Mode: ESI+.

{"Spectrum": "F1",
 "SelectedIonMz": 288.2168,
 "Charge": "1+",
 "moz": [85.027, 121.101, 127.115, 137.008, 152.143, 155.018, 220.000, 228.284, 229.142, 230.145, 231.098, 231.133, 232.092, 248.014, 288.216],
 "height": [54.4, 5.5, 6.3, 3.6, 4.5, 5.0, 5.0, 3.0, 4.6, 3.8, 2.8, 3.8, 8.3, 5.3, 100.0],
 "assignment": ["C4H5O2+", "C9H13+ (C6H17NO4 lost)", "", "", "C10H18N+ (C5H12O4 lost)", "", "", "", "C12H21O4+ (C3H9N lost)", "", "", "", "", "", "precursor"]}
Ion formula C15H30NO4+; adduct and structure open. Likely class: Fatty Acyls. Observed at 186 s.

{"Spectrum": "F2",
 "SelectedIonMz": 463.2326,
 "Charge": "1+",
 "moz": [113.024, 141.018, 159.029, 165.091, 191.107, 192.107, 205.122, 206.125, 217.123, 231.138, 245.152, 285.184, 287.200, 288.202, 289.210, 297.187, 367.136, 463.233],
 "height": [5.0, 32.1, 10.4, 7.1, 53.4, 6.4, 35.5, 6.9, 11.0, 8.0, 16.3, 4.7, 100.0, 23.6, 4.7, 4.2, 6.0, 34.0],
 "assignment": ["C5H5O3+", "C6H5O4+", "C6H7O5+", "C10H13O2+", "C12H15O2+", "", "C13H17O2+", "", "C14H17O2+", "C15H19O2+", "C16H21O2+", "C19H25O2+ (C6H10O6 lost)", "C19H27O2+ (C6H8O6 lost)", "", "", "C20H25O2+ (C5H10O6 lost)", "C18H23O8+ (C7H12 lost)", "precursor"]}
Ion formula C25H35O8+; adduct and structure open. Observed at 229 s.

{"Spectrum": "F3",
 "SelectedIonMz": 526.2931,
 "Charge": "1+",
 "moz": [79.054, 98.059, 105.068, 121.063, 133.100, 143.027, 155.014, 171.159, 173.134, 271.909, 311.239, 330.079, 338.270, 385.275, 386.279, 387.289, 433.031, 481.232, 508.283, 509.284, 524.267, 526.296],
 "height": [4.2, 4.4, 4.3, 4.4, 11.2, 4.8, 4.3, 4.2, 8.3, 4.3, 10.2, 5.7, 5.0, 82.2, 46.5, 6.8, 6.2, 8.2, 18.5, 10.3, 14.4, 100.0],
 "assignment": ["C6H7+", "C5H8NO+", "C8H9+", "C8H9O+", "C10H13+", "", "", "", "C13H17+", "", "C22H31O+", "", "C20H36NO3+ (C7H9O4P lost)", "C25H37O3+ (C2H8NO4P lost)", "C21H41NO3P+ (C6H4O4 lost)", "C25H39O3+ (C2H6NO4P lost)", "", "C25H38O7P+ (C2H7N lost)", "C27H43NO6P+ (H2O lost)", "", "", "precursor"]}
Fragments are those of a lysophosphatidylethanolamine. Mass fits LPE 22:6, C27H44NO7P, as [M+H]+. Observed at 253 s.

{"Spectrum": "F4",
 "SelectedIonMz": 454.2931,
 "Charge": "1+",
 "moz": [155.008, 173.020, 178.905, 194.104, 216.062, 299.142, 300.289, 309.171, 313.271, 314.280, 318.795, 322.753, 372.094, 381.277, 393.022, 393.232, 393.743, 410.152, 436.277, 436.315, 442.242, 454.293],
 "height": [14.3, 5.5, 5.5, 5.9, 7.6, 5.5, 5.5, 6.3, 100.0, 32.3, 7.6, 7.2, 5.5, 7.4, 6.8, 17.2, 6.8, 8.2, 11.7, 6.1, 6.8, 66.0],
 "assignment": ["", "C3H10O6P+", "", "", "C5H15NO6P+", "", "C18H38NO2+ (C3H7O5P lost)", "", "C19H37O3+ (C2H8NO4P lost)", "", "", "", "", "C19H42O5P+ (C2H3NO2 lost)", "", "", "", "", "", "", "", "precursor"]}
lysophosphatidylethanolamine; LPE 16:0; C21H44NO7P; [M+H]+. Observed at 260 s.

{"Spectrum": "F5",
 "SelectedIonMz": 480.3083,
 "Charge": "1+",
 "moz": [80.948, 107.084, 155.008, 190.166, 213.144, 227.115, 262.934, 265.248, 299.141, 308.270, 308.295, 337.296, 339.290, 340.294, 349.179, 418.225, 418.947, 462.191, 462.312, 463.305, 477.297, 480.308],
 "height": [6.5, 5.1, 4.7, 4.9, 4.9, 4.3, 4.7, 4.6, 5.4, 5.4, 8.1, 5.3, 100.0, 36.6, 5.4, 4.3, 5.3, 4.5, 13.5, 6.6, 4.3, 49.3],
 "assignment": ["", "C8H11+", "", "", "", "", "", "", "", "", "C20H38NO+ (C3H9O6P lost)", "", "C21H39O3+ (C2H8NO4P lost)", "", "C16H30O6P+ (C7H17NO lost)", "", "", "", "", "", "", "precursor"]}
Level 3: LPE 18:1 | C23H46NO7P | [M+H]+. Observed at 265 s.

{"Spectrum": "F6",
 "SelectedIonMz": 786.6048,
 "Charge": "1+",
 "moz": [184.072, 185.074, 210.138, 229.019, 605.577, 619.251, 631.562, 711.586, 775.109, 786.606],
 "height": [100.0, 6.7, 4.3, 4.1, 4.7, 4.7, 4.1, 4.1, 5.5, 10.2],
 "assignment": ["C5H15NO4P+", "", "", "", "", "", "", "", "", "precursor"]}
phosphatidylcholine; PC 36:2; C44H84NO8P; [M+H]+. Only the total of carbons and double bonds is known. Observed at 273 s.

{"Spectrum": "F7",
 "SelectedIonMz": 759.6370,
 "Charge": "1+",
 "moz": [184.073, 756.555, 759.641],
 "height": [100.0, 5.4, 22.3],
 "assignment": ["C5H15NO4P+", "", "precursor"]}
Lipid: SM 38:1;O2 (C43H87N2O6P, [M+H]+). Observed at 280 s.

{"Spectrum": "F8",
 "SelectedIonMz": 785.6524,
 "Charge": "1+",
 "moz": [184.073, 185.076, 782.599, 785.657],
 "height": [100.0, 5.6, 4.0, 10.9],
 "assignment": ["C5H15NO4P+", "", "", "precursor"]}
sphingomyelin; SM 40:2;O2; C45H89N2O6P; [M+H]+. Observed at 286 s.

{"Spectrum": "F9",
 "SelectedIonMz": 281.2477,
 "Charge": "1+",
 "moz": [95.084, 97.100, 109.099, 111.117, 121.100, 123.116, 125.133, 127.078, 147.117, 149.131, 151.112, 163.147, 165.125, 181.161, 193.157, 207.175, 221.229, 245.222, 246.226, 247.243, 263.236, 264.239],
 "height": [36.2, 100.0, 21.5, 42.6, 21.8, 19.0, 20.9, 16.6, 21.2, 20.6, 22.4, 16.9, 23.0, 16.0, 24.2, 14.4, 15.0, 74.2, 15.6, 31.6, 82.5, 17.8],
 "assignment": ["C7H11+ (C11H22O2 lost)", "C7H13+ (C11H20O2 lost)", "C8H13+ (C10H20O2 lost)", "C8H15+ (C10H18O2 lost)", "C9H13+ (C9H20O2 lost)", "C9H15+ (C9H18O2 lost)", "C9H17+ (C9H16O2 lost)", "", "C11H15+ (C7H18O2 lost)", "C11H17+ (C7H16O2 lost)", "C10H15O+ (C8H18O lost)", "C12H19+ (C6H14O2 lost)", "", "C12H21O+ (C6H12O lost)", "C13H21O+ (C5H12O lost)", "C14H23O+ (C4H10O lost)", "C16H29+ (C2H4O2 lost)", "", "", "", "C18H31O+ (H2O lost)", ""]}
Ion formula C18H33O2+; adduct and structure open. Likely class: Fatty Acyls. Observed at 315 s.

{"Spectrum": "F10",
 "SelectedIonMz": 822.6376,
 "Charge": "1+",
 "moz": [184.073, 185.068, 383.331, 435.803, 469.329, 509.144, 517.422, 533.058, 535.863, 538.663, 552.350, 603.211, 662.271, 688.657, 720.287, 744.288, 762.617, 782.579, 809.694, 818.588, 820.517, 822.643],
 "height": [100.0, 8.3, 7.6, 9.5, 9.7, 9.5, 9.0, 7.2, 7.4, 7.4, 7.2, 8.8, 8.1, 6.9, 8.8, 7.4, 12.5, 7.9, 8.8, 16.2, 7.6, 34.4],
 "assignment": ["C5H15NO4P+", "", "C27H43O+", "", "C23H50O7P+", "", "", "", "", "", "C30H51NO6P+", "", "", "", "", "", "C46H85NO5P+ (C2H4O2 lost)", "", "", "", "", "precursor"]}
[M+H]+ of PC O-40:5, C48H88NO7P (rule-based lipid annotation). Observed at 321 s.

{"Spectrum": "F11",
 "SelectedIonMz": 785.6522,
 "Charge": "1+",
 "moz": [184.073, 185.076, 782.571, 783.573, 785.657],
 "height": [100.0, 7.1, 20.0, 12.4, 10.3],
 "assignment": ["C5H15NO4P+", "", "", "", "precursor"]}
[M+H]+ of SM 40:2;O2, C45H89N2O6P (rule-based lipid annotation). Observed at 338 s.

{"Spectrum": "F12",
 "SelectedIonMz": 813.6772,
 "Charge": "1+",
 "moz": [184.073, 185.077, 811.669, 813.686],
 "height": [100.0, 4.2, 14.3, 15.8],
 "assignment": ["C5H15NO4P+", "", "", "precursor"]}
Lipid SM 42:2;O2 (C47H93N2O6P, [M+H]+); chains and positions are not fixed. Observed at 339 s.

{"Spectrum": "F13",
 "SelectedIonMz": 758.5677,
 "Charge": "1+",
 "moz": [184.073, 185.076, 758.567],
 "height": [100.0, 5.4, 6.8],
 "assignment": ["C5H15NO4P+", "", "precursor"]}
Lipid: PC 34:2 (C42H80NO8P, [M+H]+). Observed at 345 s.

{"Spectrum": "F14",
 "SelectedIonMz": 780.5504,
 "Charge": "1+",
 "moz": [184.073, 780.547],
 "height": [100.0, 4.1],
 "assignment": ["C5H15NO4P+", "precursor"]}
Level 3: PC 36:5 | C44H78NO8P | [M+H]+. Observed at 352 s.

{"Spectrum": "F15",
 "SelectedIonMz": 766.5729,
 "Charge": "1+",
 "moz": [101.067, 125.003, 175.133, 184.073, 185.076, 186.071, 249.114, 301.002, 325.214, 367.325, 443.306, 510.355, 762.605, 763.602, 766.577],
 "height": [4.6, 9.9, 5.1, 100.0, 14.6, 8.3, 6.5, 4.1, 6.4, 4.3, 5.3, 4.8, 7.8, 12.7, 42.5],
 "assignment": ["", "", "C9H19O3+", "C5H15NO4P+", "", "", "C14H17O4+", "", "", "", "", "C25H53NO7P+", "", "", "precursor"]}
ether phosphatidylcholine; PC O-36:5; C44H80NO7P; [M+H]+. Observed at 369 s.

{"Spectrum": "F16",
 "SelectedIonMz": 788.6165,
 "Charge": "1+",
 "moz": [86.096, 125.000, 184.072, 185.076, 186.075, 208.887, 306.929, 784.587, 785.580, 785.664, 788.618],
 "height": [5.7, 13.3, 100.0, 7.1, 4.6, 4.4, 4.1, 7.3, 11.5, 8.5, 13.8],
 "assignment": ["C5H12N+", "C2H6O4P+", "C5H15NO4P+", "", "", "", "", "", "", "", "precursor"]}
Fragments are those of a phosphatidylcholine. Mass fits PC 36:1, C44H86NO8P, as [M+H]+. Observed at 441 s.

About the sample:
Organism: Homo sapiens
Acquired on: maXis
Preparation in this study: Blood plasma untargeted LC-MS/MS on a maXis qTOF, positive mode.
Sample metadata: clinical group: after antibiotics; material: blood plasma; time: 480 min after dosing; treatment: probe drugs (omeprazole, dextromethorphan, caffeine, midazolam); method: LC-MS/MS positive mode maXis
Data set: INN - Drug Metabolism Blood
Repository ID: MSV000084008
